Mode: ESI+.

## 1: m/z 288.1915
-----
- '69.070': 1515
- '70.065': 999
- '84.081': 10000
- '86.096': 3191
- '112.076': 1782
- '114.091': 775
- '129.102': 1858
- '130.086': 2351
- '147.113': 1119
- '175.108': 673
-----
Assigned ions: 130.086 C6H12NO2+, 86.096 C5H12N+, 84.081 C5H10N+. Likely formula C13H25N3O4 ([M+H]+, ion C13H26N3O4+). Class: Carboxylic acids and derivatives. Retention time: 398 s. CE 50.

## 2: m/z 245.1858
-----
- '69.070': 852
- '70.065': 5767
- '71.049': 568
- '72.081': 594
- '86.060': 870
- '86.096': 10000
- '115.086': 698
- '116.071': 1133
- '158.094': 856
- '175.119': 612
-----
Main product ions: 86.096 C5H12N+, 70.065 C4H8N+. Likely formula C12H24N2O3 ([M+H]+, ion C12H25N2O3+). Class: Carboxylic acids and derivatives. Retention time: 395 s. CE 50.

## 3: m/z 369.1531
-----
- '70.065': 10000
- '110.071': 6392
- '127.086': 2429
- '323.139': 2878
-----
Likely formula C14H26N4O5 ([M+K]+, ion C14H26KN4O5+). This ion alone may not settle the call. Retention time: 394 s. CE 50.

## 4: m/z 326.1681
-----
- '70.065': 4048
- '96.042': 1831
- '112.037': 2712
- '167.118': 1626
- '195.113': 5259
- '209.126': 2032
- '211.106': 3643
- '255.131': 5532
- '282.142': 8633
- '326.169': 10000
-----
Likely formula C13H25N3O5 ([M+Na]+, ion C13H25N3NaO5+). Retention time: 397 s. CE 50.
Structure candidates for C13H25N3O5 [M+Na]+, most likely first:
  Thr-Ile-Ala, CCC(C)C(NC(=O)C(N)C(C)O)C(=O)NC(C)C(=O)O (0.06)
  Thr-Leu-Ala, CC(C)CC(NC(=O)C(N)C(C)O)C(=O)NC(C)C(=O)O (0.05)
  none of these (0.89)

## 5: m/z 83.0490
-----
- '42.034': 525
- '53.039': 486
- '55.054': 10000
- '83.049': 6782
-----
Fragments: 55.054 C4H7+, 53.039 C4H5+. The ion is C5H7O+. Retention time: 398 s. CE 50.

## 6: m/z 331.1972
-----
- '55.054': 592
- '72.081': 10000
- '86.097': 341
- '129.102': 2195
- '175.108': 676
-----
Main product ions: 129.102 C6H13N2O+, 72.081 C4H10N+. Likely formula C14H26N4O5 ([M+H]+, ion C14H27N4O5+). Retention time: 396 s. CE 50.

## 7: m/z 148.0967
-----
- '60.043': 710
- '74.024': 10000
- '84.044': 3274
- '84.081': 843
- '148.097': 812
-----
Fragment formulas: 84.081 C5H10N+, 84.044 C4H6NO+, 74.024 C2H4NO2+. The ion is C6H14NO3+. Class: Carboxylic acids and derivatives. Retention time: 394 s. CE 50.

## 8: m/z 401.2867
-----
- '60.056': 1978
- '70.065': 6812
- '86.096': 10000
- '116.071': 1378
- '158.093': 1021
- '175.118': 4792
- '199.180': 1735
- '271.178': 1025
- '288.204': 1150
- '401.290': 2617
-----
[M+H]+ of C18H36N6O4: isoleucylleucylarginine, CCC(C)C(N)C(=O)NC(CC(C)C)C(=O)NC(CCCN=C(N)N)C(=O)O, or an isomer much like it. Class: Polypeptides. Retention time: 396 s. CE 50.

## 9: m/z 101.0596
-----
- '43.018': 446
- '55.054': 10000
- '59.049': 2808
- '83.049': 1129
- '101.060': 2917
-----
The ion is C5H9O2+. Retention time: 398 s. CE 50.

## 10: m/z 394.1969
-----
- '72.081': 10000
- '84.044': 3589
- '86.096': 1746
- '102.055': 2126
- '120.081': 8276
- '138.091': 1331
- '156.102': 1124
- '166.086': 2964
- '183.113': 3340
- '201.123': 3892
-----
[M+H]+ of Glu-Val-Phe (C19H27N3O6); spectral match. CC(C)C(NC(=O)C(N)CCC(=O)O)C(=O)NC(Cc1ccccc1)C(=O)O. Class: Organic Polymers / Polypeptides. Retention time: 396 s. CE 50.

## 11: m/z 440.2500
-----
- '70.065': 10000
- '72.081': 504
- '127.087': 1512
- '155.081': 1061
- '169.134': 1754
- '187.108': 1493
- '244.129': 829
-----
Fragments: 169.134 C9H17N2O+, 127.087 C6H11N2O+, 70.065 C4H8N+. Likely formula C20H33N5O6 ([M+H]+, ion C20H34N5O6+). Class: Polypeptides. Retention time: 397 s. CE 50.
Structure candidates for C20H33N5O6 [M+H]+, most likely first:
  CC(NC(=O)C1CCCN1C(=O)CNC(=O)C(NC(=O)C1CCCN1)C(C)C)C(=O)O (in silico) (0.17)
  CC(NC(=O)C1CCCN1C(=O)CNC(=O)C1CCCN1C(=O)C(N)C(C)C)C(=O)O (in silico) (0.03)
  none of these (0.80)

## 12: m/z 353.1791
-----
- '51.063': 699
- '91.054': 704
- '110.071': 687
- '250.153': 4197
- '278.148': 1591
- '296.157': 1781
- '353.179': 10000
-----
Likely formula C14H26N4O5 ([M+Na]+, ion C14H26N4NaO5+). Retention time: 395 s. CE 50.
Structure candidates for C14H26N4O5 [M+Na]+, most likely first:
  CC(C)C(N)C(=O)NC(C(=O)NCC(=O)NCC(=O)O)C(C)C (0.10)
  CC(C)C(N)C(=O)NCC(=O)NC(C(=O)NCC(=O)O)C(C)C (in silico) (0.10)
  none of these (0.80)

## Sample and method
Instrument: Thermo Orbitrap Exploris 240
Run type: pooled QC
Sample metadata: material: Bacterial cells
Title: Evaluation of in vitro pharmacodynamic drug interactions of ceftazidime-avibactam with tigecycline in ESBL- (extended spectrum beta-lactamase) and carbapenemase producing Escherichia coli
